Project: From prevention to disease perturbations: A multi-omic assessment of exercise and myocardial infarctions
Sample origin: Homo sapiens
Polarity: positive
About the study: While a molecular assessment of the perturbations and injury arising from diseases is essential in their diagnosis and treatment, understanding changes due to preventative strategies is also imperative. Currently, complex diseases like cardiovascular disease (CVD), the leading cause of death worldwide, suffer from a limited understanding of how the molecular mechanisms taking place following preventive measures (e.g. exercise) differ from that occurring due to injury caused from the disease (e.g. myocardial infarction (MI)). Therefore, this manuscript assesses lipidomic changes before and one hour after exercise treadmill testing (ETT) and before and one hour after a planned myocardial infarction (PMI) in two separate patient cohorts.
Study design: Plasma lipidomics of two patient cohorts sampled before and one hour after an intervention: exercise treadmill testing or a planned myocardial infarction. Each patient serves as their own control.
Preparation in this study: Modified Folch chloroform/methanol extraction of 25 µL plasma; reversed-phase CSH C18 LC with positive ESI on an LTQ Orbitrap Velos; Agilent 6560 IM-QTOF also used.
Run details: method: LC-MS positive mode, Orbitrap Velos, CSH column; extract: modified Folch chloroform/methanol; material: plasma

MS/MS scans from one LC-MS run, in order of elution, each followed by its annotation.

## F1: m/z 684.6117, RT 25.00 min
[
[95.0853:253] C7H11+;
[109.1011:183] C8H13+;
[411.3468:238] C25H47O4+;
[412.3507:245];
[439.3785:748] C27H51O4+;
[440.3819:999];
[467.4095:612] C29H55O4+;
[468.4131:941];
[495.4413:311] C31H59O4+ loss of C10H23NO2;
[496.4442:600]
]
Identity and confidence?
[M+NH4]+ of TG 38:0, C41H78O6 (rule-based lipid annotation).

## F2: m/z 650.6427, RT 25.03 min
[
[264.2686:261] C18H34N+;
[266.2847:94];
[282.2791:768] C18H36NO+;
[284.2946:127];
[300.2895:933] C18H38NO2+;
[314.3049:110];
[328.3213:274] C20H42NO2+;
[368.3888:173] C24H50NO+;
[632.6335:804] C42H82NO2+ loss of H2O;
[650.6501:999] C42H84NO3+ (precursor)
]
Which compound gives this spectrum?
Tentative: Cer 18:1;O2/24:0 (C42H83NO3, [M+H]+). Double-bond positions are not determined.

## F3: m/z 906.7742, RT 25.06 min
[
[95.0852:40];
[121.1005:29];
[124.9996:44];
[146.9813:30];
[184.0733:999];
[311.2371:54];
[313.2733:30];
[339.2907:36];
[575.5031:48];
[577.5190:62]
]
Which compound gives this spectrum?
No annotation.

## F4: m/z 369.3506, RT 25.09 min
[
[109.1011:62] C8H13+;
[135.1170:104] C10H15+;
[147.1170:133] C11H15+;
[149.1326:63] C11H17+;
[161.1326:147] C12H17+;
[175.1482:69] C13H19+ loss of C14H26;
[215.1796:54] C16H23+ loss of C11H22;
[243.2107:58] C18H27+ loss of C9H18;
[259.2422:54] C19H31+ loss of C8H14;
[369.3519:999] C27H45+ (precursor)
]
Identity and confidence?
Ion formula C27H45+; adduct and structure open.

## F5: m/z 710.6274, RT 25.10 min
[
[95.0852:276] C7H11+;
[155.1430:243] C10H19O+;
[411.3466:999] C25H47O4+;
[437.3624:337] C27H49O4+;
[439.3783:335] C27H51O4+;
[465.3939:560] C29H53O4+;
[467.4091:422] C29H55O4+;
[493.4250:899] C31H57O4+;
[521.4565:969] C33H61O4+ loss of C10H23NO2;
[522.4592:195]
]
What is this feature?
triacylglycerol; TG 40:1; C43H80O6; [M+NH4]+. Sum composition; the individual chains are not resolved.

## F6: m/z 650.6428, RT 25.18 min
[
[252.2697:132];
[264.2686:999] C18H34N+;
[282.2787:351] C18H36NO+;
[300.2892:393] C18H38NO2+;
[328.3172:87];
[332.9559:56];
[374.9524:60];
[536.7471:52];
[589.9819:55];
[632.6359:98] C42H82NO2+ loss of H2O
]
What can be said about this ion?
Head-group and chain ions give ceramide: Cer 18:1;O2/24:0, C42H83NO3, [M+H]+.

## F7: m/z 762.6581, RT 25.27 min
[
[95.0854:227] C7H11+;
[109.1012:182] C8H13+;
[463.3790:466] C29H51O4+;
[465.3944:999] C29H53O4+;
[466.3977:326];
[491.4101:487] C31H55O4+;
[519.4414:199] C33H59O4+;
[545.4568:175] C35H61O4+;
[573.4881:301] C37H65O4+ loss of C10H23NO2;
[601.5196:258] C39H69O4+ loss of C8H19NO2
]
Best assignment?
[M+NH4]+ of TG 44:3, C47H84O6 (rule-based lipid annotation). Sum composition; the individual chains are not resolved.

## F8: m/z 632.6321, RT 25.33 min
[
[252.2688:121] C17H34N+;
[264.2685:999] C18H34N+;
[282.2792:203] C18H36NO+;
[368.3889:25];
[614.6230:24];
[632.6343:23] C42H82NO2+ (precursor)
]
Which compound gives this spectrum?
[M+H-H2O]+ of Cer 18:1;O2/24:0, C42H83NO3 (rule-based lipid annotation).

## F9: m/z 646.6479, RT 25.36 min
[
[252.2690:22];
[264.2689:179] C18H34N+;
[266.2846:131] C18H36N+;
[278.2843:999] C19H36N+;
[279.2875:118];
[282.2790:33];
[296.2948:217] C19H38NO+;
[297.2981:25];
[368.3891:30];
[646.6507:20] C43H84NO2+ (precursor)
]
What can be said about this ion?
Ion formula C43H84NO2+; adduct and structure open.

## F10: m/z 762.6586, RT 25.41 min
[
[95.0853:361] C7H11+;
[109.1011:249] C8H13+;
[135.1170:375] C10H15+;
[463.3784:344] C29H51O4+;
[465.3943:999] C29H53O4+;
[467.4094:635] C29H55O4+;
[489.3942:866] C31H53O4+;
[517.4254:286] C33H57O4+;
[573.4876:376] C37H65O4+ loss of C10H23NO2;
[575.5036:558] C37H67O4+ loss of C10H21NO2
]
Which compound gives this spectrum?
triacylglycerol; TG 44:3; C47H84O6; [M+NH4]+.

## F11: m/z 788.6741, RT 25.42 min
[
[95.0852:246] C7H11+;
[121.1011:154] C9H13+;
[135.1169:190] C10H15+;
[184.0734:291];
[263.2372:156] C18H31O+;
[489.3938:301] C31H53O4+;
[491.4092:999] C31H55O4+;
[493.4251:400] C31H57O4+;
[517.4252:151] C33H57O4+;
[599.5029:433] C39H67O4+ loss of C10H23NO2
]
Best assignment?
[M+NH4]+ of TG 46:4, C49H86O6 (rule-based lipid annotation).

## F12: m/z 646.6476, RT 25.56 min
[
[252.2689:132] C17H34N+;
[264.2685:999] C18H34N+;
[265.2719:51];
[278.2844:51] C19H36N+;
[282.2792:213] C18H36NO+;
[292.3001:35];
[382.4044:27]
]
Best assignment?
Cer 18:1;O2/25:0, C43H85NO3, [M+H-H2O]+; ceramide by its class-specific fragments.

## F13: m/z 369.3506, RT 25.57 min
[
[109.1011:61] C8H13+;
[135.1169:104] C10H15+;
[147.1169:125] C11H15+;
[149.1325:69] C11H17+;
[161.1325:151] C12H17+;
[175.1481:74] C13H19+ loss of C14H26;
[215.1795:55] C16H23+ loss of C11H22;
[243.2108:61] C18H27+ loss of C9H18;
[259.2422:57] C19H31+ loss of C8H14;
[369.3515:999] C27H45+ (precursor)
]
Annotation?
Ion formula C27H45+; adduct and structure open.

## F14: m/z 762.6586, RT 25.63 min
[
[95.0853:414] C7H11+;
[109.1011:298] C8H13+;
[135.1169:260] C10H15+;
[463.3781:393] C29H51O4+;
[465.3938:699] C29H53O4+;
[467.4090:240] C29H55O4+;
[489.3939:733] C31H53O4+;
[549.4869:206] C35H65O4+;
[575.5029:999] C37H67O4+ loss of C10H21NO2;
[603.5342:300] C39H71O4+ loss of C8H17NO2
]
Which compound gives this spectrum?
[M+NH4]+ of TG 44:3, C47H84O6 (rule-based lipid annotation).

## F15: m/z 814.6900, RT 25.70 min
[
[95.0852:766] C7H11+;
[109.1012:717] C8H13+;
[121.1010:647] C9H13+;
[135.1169:546] C10H15+;
[184.0734:752] C9H12O4+•;
[493.4275:667] C34H55NO+•;
[517.4251:483] C33H57O4+;
[519.4409:659] C33H59O4+;
[521.4564:999] C33H61O4+;
[597.4875:401] C39H65O4+
]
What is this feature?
Formula only (level 4): ion C51H92NO6+; adduct uncertain.

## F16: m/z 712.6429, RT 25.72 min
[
[95.0853:229] C7H11+;
[109.1011:179] C8H13+;
[211.2059:164] C14H27O+;
[439.3785:532] C27H51O4+;
[440.3820:260];
[467.4095:999] C29H55O4+;
[468.4130:521];
[495.4411:735] C31H59O4+;
[496.4442:422];
[523.4722:236] C33H63O4+ loss of C10H23NO2
]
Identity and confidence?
triacylglycerol; TG 40:0; C43H82O6; [M+NH4]+.

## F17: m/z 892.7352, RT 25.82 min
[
[95.0852:480] C7H11+;
[109.1010:324] C8H13+;
[121.1010:387] C9H13+;
[135.1169:325] C10H15+;
[261.2207:323] C18H29O+;
[317.2086:460];
[596.4743:348];
[597.4866:717] C39H65O4+;
[598.4915:682];
[876.7139:999]
]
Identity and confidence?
[M+NH4]+ of TG 54:8, C57H94O6 (rule-based lipid annotation).

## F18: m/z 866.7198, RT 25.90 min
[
[95.0852:840] C7H11+;
[109.1010:586] C8H13+;
[121.1010:817] C9H13+;
[135.1167:718] C10H15+;
[545.4554:585] C35H61O4+;
[569.4547:763] C37H61O4+;
[571.4719:994] C37H63O4+;
[573.4890:742] C37H65O4+;
[595.4727:620] C39H63O4+;
[850.6046:999]
]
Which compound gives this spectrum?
[M+NH4]+ of TG 52:7, C55H92O6 (rule-based lipid annotation).

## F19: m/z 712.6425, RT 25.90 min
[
[95.0852:155] C7H11+;
[109.1010:141] C8H13+;
[127.1117:109] C8H15O+;
[239.2369:102] C16H31O+;
[411.3465:204] C25H47O4+;
[439.3781:999] C27H51O4+;
[467.4090:367] C29H55O4+;
[495.4408:142] C31H59O4+;
[523.4717:240] C33H63O4+ loss of C10H23NO2;
[551.5031:319] C35H67O4+ loss of C8H19NO2
]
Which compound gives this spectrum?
[M+NH4]+ of TG 40:0, C43H82O6 (rule-based lipid annotation).

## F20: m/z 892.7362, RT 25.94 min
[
[93.0695:321] C7H9+;
[95.0852:537] C7H11+;
[107.0854:272] C8H11+;
[121.1010:423] C9H13+;
[133.1010:310] C10H13+;
[135.1168:288] C10H15+;
[337.2739:279] C21H37O3+;
[597.4854:395] C39H65O4+;
[598.4914:456];
[876.7143:999]
]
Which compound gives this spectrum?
Level 3: TG 54:8 | C57H94O6 | [M+NH4]+.

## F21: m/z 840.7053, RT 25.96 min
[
[91.0539:255] C7H7+;
[95.0852:564] C7H11+;
[109.1010:388] C8H13+;
[119.0854:251] C9H11+;
[121.1011:427] C9H13+;
[131.0855:257] C10H11+;
[135.1169:332] C10H15+;
[519.4406:277] C33H59O4+;
[521.4565:999] C33H61O4+;
[573.4874:273] C37H65O4+
]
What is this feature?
[M+NH4]+ of TG 50:6, C53H90O6 (rule-based lipid annotation).

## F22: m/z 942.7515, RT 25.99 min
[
[91.0540:999] C7H7+;
[93.0696:691] C7H9+;
[95.0853:809] C7H11+;
[105.0697:717] C8H9+;
[119.0855:871] C9H11+;
[121.1011:695] C9H13+;
[131.0856:807] C10H11+;
[133.1012:746] C10H13+;
[203.1796:591] C15H23+;
[337.2739:974] C21H37O3+
]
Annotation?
[M+NH4]+ of TG 58:11, C61H96O6 (rule-based lipid annotation).

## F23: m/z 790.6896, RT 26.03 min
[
[95.0852:382] C7H11+;
[109.1010:289] C8H13+;
[491.4096:503] C31H55O4+;
[493.4252:999] C31H57O4+;
[495.4409:436] C31H59O4+;
[517.4247:459] C33H57O4+;
[545.4556:495] C35H61O4+;
[573.4877:334] C37H65O4+;
[575.5037:321] C37H67O4+;
[601.5195:292] C39H69O4+ loss of C10H23NO2
]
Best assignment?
Lipid: TG 46:3 (C49H88O6, [M+NH4]+).

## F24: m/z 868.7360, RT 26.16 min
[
[95.0853:299] C7H11+;
[109.1005:266] C8H13+;
[121.1009:424] C9H13+;
[123.1168:257] C9H15+;
[135.1171:268] C10H15+;
[300.1097:196];
[378.4196:197];
[571.4722:999] C37H63O4+;
[573.4873:837] C37H65O4+;
[597.4843:484]
]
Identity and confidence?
[M+NH4]+ of TG 52:6, C55H94O6 (rule-based lipid annotation).

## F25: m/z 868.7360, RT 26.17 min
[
[569.4960:24];
[571.5233:296];
[573.4795:268];
[575.5066:22];
[597.4854:290] C39H65O4+;
[599.4910:72];
[833.6891:87];
[851.7092:999] C55H95O6+ loss of NH3;
[852.5881:22]
]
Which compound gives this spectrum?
C55H98NO6+; most likely C55H94O6 as [M+NH4]+. No structure assigned.

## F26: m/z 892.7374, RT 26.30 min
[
[95.0852:201] C7H11+;
[119.0855:161] C9H11+;
[313.2735:158] C19H37O3+;
[315.1930:211];
[317.2085:157];
[547.4716:999] C35H63O4+;
[571.4720:349] C37H63O4+;
[573.4872:227] C37H65O4+;
[595.4722:269] C39H63O4+;
[647.5027:263] C43H67O4+
]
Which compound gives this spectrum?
Lipid: TG 54:8 (C57H94O6, [M+NH4]+).

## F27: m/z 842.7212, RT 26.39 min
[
[95.0852:371] C7H11+;
[109.1008:249] C8H13+;
[121.1010:286] C9H13+;
[133.1010:226] C10H13+;
[203.1796:259] C15H23+;
[521.4563:999] C33H61O4+;
[547.4696:225] C35H63O4+;
[549.4857:286] C35H65O4+;
[569.4580:255] C37H61O4+;
[571.4701:216] C37H63O4+
]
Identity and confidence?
Level 3: TG 50:5 | C53H92O6 | [M+NH4]+.

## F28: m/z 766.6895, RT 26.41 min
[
[95.0852:274] C7H11+;
[109.1009:186] C8H13+;
[265.2521:139] C18H33O+;
[467.4091:999] C29H55O4+;
[493.4249:852] C31H57O4+;
[495.4405:249] C31H59O4+;
[521.4565:734] C33H61O4+;
[523.4722:152] C33H63O4+;
[549.4870:549] C35H65O4+;
[577.5181:496] C37H69O4+ loss of C10H23NO2
]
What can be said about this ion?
[M+NH4]+ of TG 44:1, C47H88O6 (rule-based lipid annotation).

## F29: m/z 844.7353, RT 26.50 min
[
[95.0852:158] C7H11+;
[109.1010:105] C8H13+;
[121.1010:119] C9H13+;
[123.1168:87] C9H15+;
[135.1169:128] C10H15+;
[237.2214:171] C16H29O+;
[545.4563:93] C35H61O4+;
[547.4718:682] C35H63O4+;
[573.4872:999] C37H65O4+;
[601.5184:89] C39H69O4+
]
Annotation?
triacylglycerol; TG 50:4; C53H94O6; [M+NH4]+.

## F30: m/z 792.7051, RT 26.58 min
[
[493.4938:335];
[495.4650:999];
[519.4911:548];
[521.4742:225];
[547.5082:562] C36H67O3+;
[549.5247:135] C36H69O3+;
[575.5107:388];
[577.5505:184];
[603.5868:92];
[775.7128:145]
]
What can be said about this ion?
Ion formula C49H94NO6+; adduct and structure open.

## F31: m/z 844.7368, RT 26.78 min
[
[95.0852:333] C7H11+;
[109.1009:226] C8H13+;
[121.1010:307] C9H13+;
[135.1168:220] C10H15+;
[545.4550:230] C35H61O4+;
[547.4698:269] C35H63O4+;
[549.4873:999] C35H65O4+;
[571.4716:573] C37H63O4+;
[573.4879:360] C37H65O4+;
[599.5012:259] C39H67O4+
]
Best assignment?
triacylglycerol; TG 50:4; C53H94O6; [M+NH4]+.

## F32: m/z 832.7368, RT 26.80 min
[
[95.0852:280] C7H11+;
[109.1009:171] C8H13+;
[123.1165:152] C9H15+;
[533.4550:173] C34H61O4+;
[535.4711:999] C34H63O4+;
[547.4711:335] C35H63O4+;
[559.4714:168] C36H63O4+;
[561.4871:434] C36H65O4+;
[573.4872:396] C37H65O4+;
[587.5021:266] C38H67O4+
]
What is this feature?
Level 3: TG 49:3 | C52H94O6 | [M+NH4]+. Sum composition; the individual chains are not resolved.

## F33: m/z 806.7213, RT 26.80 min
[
[95.0852:280] C7H11+;
[109.1010:245] C8H13+;
[507.4404:367] C32H59O4+;
[509.4559:999] C32H61O4+;
[521.4565:245] C33H61O4+;
[533.4558:350] C34H61O4+;
[535.4717:278] C34H63O4+;
[547.4719:750] C35H63O4+;
[561.4879:703] C36H65O4+;
[575.5038:180] C37H67O4+
]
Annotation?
triacylglycerol; TG 47:2; C50H92O6; [M+NH4]+.

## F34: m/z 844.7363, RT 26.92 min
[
[95.0852:350] C7H11+;
[109.1010:211] C8H13+;
[121.1008:149] C9H13+;
[123.1168:141] C9H15+;
[203.1794:250] C15H23+;
[285.2422:213] C17H33O3+;
[313.2732:317] C19H37O3+;
[523.4713:999] C33H63O4+;
[571.4716:449] C37H63O4+;
[577.5184:403] C37H69O4+
]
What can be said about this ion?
[M+NH4]+ of TG 50:4, C53H94O6 (rule-based lipid annotation).

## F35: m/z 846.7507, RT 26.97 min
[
[95.0852:123] C7H11+;
[97.1009:64] C7H13+;
[109.1010:71] C8H13+;
[121.1010:120] C9H13+;
[135.1168:117] C10H15+;
[237.2213:159] C16H29O+;
[265.2524:106] C18H33O+;
[547.4716:679] C35H63O4+;
[549.4867:65] C35H65O4+;
[575.5030:999] C37H67O4+
]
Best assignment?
Lipid: TG 50:3 (C53H96O6, [M+NH4]+).

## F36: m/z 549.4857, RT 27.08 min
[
[95.0852:385] C7H11+;
[97.1009:165] C7H13+;
[109.1010:255] C8H13+;
[111.1166:102] C8H15+;
[121.1010:192] C9H13+;
[123.1167:171] C9H15+;
[135.1168:190] C10H15+;
[137.1324:99] C10H17+;
[237.2214:113] C16H29O+;
[549.4868:999] C35H65O4+ (precursor)
]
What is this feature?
Ion formula C35H65O4+; adduct and structure open. Likely class: Glycerolipids.

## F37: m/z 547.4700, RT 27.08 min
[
[95.0852:182] C7H11+;
[97.1009:49] C7H13+;
[109.1010:139] C8H13+;
[121.1010:70] C9H13+;
[123.1167:94] C9H15+;
[135.1168:65] C10H15+;
[137.1324:59] C10H17+;
[211.2056:93] C14H27O+;
[263.2369:110] C18H31O+;
[547.4716:999] C35H63O4+ (precursor)
]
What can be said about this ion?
Ion formula C35H63O4+; adduct and structure open. Likely class: Glycerolipids.

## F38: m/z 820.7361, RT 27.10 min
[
[95.0851:247] C7H11+;
[109.1008:183] C8H13+;
[123.1165:132] C9H15+;
[211.2056:134] C14H27O+;
[263.2370:130] C18H31O+;
[521.4564:260] C33H61O4+;
[523.4713:999] C33H63O4+;
[547.4711:957] C35H63O4+;
[549.4872:217] C35H65O4+;
[575.5027:808] C37H67O4+
]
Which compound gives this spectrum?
Lipid: TG 48:2 (C51H94O6, [M+NH4]+). Sum composition; the individual chains are not resolved.
